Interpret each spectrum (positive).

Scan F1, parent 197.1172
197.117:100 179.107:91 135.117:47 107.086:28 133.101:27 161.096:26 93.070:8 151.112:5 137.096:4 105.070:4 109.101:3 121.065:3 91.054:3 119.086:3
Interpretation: C11H16O3, seen as [M+H]+. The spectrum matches Loliolide, C1(=O)C=C2C(C)(C)CC(O)CC2(C)O1 (MSI level 2). (Benzofurans). RT 2.5 min.

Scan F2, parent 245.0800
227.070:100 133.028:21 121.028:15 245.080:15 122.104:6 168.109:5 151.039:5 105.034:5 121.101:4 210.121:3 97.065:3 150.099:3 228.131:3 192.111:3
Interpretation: Main product ions: 227.070 C14H11O3+, 151.039 C8H7O3+, 133.028 C8H5O2+, 121.028 C7H5O2+. Likely formula C14H12O4 ([M+H]+, ion C14H13O4+). Class: Benzene and substituted derivatives. Estimated probability 0.95. RT 2.5 min.

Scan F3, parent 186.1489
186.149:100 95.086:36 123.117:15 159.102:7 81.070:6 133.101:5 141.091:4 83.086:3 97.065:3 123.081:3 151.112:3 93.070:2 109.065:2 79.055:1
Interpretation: Main product ions: 123.117 C9H15+, 95.086 C7H11+. The ion is C10H20NO2+. Estimated probability 1.00. RT 2.5 min.
Structure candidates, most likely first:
Atagabalin, CC1CC(CN)(CC(=O)O)CC1C as [M+H]+ 15%
Geranic acid, CC(C)=CCCC(C)=CC(=O)O as [M+NH4]+ 4%
none of these 81%

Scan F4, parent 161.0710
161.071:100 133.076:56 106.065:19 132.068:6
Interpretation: Fragments: 133.076 C8H9N2+, 106.065 C7H8N+. Likely formula C9H8N2O ([M+H]+, ion C9H9N2O+). Estimated probability 1.00. RT 2.5 min.
Structure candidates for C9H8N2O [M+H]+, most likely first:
N-(1H-indol-3-yl)formamide, O=CNc1c[nH]c2ccccc12 20%
4-(1,3-oxazol-5-yl)aniline, Nc1ccc(-c2cnco2)cc1 4%
none of these 76%

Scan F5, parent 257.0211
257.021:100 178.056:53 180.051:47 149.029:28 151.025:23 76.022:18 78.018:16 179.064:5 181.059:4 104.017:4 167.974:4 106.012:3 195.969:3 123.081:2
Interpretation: Not annotated. RT 2.5 min.

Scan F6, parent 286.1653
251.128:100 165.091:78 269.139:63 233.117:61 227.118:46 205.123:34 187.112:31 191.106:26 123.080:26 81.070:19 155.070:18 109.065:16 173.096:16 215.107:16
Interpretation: Assigned ions: 251.128 C14H19O4+, 165.091 C10H13O2+. Likely formula C14H20O5 ([M+NH4]+, ion C14H24NO5+). Estimated probability 0.98. RT 2.5 min.

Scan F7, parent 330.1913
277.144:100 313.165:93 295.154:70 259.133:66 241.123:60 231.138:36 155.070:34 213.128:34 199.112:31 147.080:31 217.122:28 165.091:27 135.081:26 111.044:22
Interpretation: Fragment formulas: 313.165 C16H25O6+, 277.144 C16H21O4+. Likely formula C16H24O6 ([M+NH4]+, ion C16H28NO6+). Estimated probability 0.99. RT 2.5 min.

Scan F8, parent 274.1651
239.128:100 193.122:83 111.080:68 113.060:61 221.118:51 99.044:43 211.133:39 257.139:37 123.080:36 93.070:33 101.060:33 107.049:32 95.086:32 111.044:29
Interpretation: Main product ions: 239.128 C13H19O4+, 193.122 C12H17O2+, 113.060 C6H9O2+, 111.080 C7H11O+. The ion is C13H24NO5+. Estimated probability 1.00. RT 2.5 min.

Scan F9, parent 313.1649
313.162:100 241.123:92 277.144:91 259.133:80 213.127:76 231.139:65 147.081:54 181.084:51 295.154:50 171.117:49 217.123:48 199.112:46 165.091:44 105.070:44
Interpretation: Main product ions: 277.144 C16H21O4+, 259.133 C16H19O3+, 241.123 C16H17O2+. The ion is C16H25O6+. Estimated probability 1.00. RT 2.5 min.

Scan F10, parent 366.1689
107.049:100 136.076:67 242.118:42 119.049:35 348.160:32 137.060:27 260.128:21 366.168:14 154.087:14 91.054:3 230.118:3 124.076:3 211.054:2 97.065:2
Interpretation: Peaks explained: 136.076 C8H10NO+, 107.049 C7H7O+. The ion is C22H24NO4+. Estimated probability 1.00. RT 2.6 min.

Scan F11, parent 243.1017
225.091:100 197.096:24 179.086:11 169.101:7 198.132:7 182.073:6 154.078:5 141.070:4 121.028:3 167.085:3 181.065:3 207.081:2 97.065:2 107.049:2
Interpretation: Peaks explained: 225.091 C15H13O2+, 197.096 C14H13O+, 179.086 C14H11+. Likely formula C15H14O3 ([M+H]+, ion C15H15O3+). Estimated probability 0.94. RT 2.6 min.

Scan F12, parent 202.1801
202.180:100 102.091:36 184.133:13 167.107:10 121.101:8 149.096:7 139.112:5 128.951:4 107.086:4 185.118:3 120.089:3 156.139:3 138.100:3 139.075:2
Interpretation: Assigned ions: 139.112 C9H15O+, 121.101 C9H13+, 107.086 C8H11+. The ion is C11H24NO2+. Estimated probability 1.00. RT 2.6 min.

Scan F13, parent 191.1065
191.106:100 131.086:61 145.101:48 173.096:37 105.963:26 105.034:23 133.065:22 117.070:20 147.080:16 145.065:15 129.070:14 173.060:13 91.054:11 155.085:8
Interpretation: The ion is C12H15O2+. Estimated probability 1.00. RT 2.6 min.

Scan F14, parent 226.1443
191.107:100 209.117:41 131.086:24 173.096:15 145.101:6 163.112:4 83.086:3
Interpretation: Fragment formulas: 209.117 C12H17O3+, 191.107 C12H15O2+, 173.096 C12H13O+, 131.086 C10H11+. Likely formula C12H16O3 ([M+NH4]+, ion C12H20NO3+). Estimated probability 0.94. RT 2.6 min.
Structure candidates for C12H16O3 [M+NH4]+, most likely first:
Coronafacic acid, CCC1C=C(C(=O)O)C2CCC(=O)C2C1 10%
none of these 90%

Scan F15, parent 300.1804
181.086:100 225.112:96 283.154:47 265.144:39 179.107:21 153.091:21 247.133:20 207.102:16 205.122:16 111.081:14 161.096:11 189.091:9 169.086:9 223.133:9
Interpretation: Peaks explained: 283.154 C15H23O5+, 265.144 C15H21O4+, 225.112 C12H17O4+, 181.086 C10H13O3+, 179.107 C11H15O2+, 153.091 C9H13O2+. The ion is C15H26NO5+. Estimated probability 1.00. RT 2.7 min.

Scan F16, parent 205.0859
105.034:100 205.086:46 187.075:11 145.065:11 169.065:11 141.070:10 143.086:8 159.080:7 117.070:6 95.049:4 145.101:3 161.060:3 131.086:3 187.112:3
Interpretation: Peaks explained: 187.075 C12H11O2+, 105.034 C7H5O+. The ion is C12H13O3+. Estimated probability 1.00. RT 2.7 min.

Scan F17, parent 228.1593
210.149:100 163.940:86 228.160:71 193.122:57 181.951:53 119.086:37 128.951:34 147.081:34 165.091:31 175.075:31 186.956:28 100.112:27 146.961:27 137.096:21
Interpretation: The ion is C12H22NO3+. Estimated probability 0.98. RT 2.7 min.

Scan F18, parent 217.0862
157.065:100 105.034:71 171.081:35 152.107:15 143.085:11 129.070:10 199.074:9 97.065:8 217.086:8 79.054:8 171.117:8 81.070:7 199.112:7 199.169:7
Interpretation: Peaks explained: 171.081 C12H11O+, 157.065 C11H9O+, 143.085 C11H11+, 105.034 C7H5O+. The ion is C13H13O3+. Estimated probability 1.00. RT 2.7 min.

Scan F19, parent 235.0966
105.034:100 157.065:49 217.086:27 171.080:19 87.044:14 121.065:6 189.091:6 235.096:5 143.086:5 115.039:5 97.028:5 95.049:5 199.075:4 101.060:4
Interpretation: The ion is C13H15O4+. Estimated probability 1.00. RT 2.7 min.

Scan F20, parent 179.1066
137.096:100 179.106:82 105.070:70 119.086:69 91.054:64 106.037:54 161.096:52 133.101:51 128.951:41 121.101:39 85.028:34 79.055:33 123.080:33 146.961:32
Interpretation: The ion is C11H15O2+. Estimated probability 1.00. RT 2.7 min.

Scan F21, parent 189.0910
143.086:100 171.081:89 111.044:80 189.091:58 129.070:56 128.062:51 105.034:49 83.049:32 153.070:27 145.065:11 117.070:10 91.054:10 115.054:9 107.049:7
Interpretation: Fragment formulas: 171.081 C12H11O+, 143.086 C11H11+, 129.070 C10H9+, 111.044 C6H7O2+. The ion is C12H13O2+. Estimated probability 1.00. RT 2.7 min.

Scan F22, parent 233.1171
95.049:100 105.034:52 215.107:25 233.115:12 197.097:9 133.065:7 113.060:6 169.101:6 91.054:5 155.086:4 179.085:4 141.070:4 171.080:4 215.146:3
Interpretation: Fragments: 215.107 C14H15O2+, 197.097 C14H13O+, 105.034 C7H5O+, 95.049 C6H7O+. The ion is C14H17O3+. Class: Organooxygen compounds. Estimated probability 1.00. RT 2.7 min.

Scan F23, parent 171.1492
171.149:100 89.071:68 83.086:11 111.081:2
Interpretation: Main product ions: 89.071 C3H9N2O+, 83.086 C6H11+. Likely formula C9H18N2O ([M+H]+, ion C9H19N2O+). Estimated probability 0.95. RT 2.8 min.

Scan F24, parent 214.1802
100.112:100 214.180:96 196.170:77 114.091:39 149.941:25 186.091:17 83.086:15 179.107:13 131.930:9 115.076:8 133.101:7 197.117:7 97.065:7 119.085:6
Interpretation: Peaks explained: 196.170 C12H22NO+, 100.112 C6H14N+. The ion is C12H24NO2+. Estimated probability 1.00. RT 2.8 min.

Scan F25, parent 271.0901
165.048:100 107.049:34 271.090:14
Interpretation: Peaks explained: 165.048 C8H9N2S+, 107.049 C7H7O+. Likely formula C15H14N2OS ([M+H]+, ion C15H15N2OS+). Estimated probability 0.97. RT 2.8 min.

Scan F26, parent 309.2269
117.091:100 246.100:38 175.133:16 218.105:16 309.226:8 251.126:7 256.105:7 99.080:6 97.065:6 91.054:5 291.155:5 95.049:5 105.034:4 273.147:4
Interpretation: Peaks explained: 175.133 C9H19O3+, 117.091 C6H13O2+. Likely formula C15H32O6 ([M+H]+, ion C15H33O6+). Estimated probability 0.93. RT 2.8 min.

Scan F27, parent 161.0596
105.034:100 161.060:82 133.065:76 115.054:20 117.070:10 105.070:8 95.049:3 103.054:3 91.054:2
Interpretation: Fragment formulas: 133.065 C9H9O+, 115.054 C9H7+, 105.034 C7H5O+. The ion is C10H9O2+. Estimated probability 1.00. RT 2.8 min.

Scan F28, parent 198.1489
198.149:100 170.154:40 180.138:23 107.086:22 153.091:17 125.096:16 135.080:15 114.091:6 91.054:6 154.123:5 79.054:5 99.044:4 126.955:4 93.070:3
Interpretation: Fragment formulas: 180.138 C11H18NO+, 170.154 C10H20NO+, 153.091 C9H13O2+, 135.080 C9H11O+, 125.096 C8H13O+, 107.086 C8H11+. The ion is C11H20NO2+. Estimated probability 0.98. RT 2.8 min.

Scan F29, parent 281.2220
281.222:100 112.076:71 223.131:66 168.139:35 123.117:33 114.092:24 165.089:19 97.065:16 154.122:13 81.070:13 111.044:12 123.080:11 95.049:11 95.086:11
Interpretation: Peaks explained: 168.139 C10H18NO+, 154.122 C9H16NO+, 123.117 C9H15+, 114.092 C6H12NO+, 112.076 C6H10NO+, 97.065 C6H9O+. The ion is C16H29N2O2+. Estimated probability 0.91. RT 2.8 min.

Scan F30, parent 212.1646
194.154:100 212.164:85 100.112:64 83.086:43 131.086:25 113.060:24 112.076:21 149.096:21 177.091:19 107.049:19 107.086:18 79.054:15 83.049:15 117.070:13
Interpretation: Main product ions: 194.154 C12H20NO+, 131.086 C10H11+, 113.060 C6H9O2+, 112.076 C6H10NO+, 100.112 C6H14N+, 83.086 C6H11+. The ion is C12H22NO2+. Estimated probability 1.00. RT 2.8 min.

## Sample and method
Sample origin: Marinobacter
MS platform: Q Exactive
Preparation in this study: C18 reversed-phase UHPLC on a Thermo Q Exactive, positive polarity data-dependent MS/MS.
Run details: treatment: iron 3 mM
Study: Bacterial inhibitory zone exp 20190118
MassIVE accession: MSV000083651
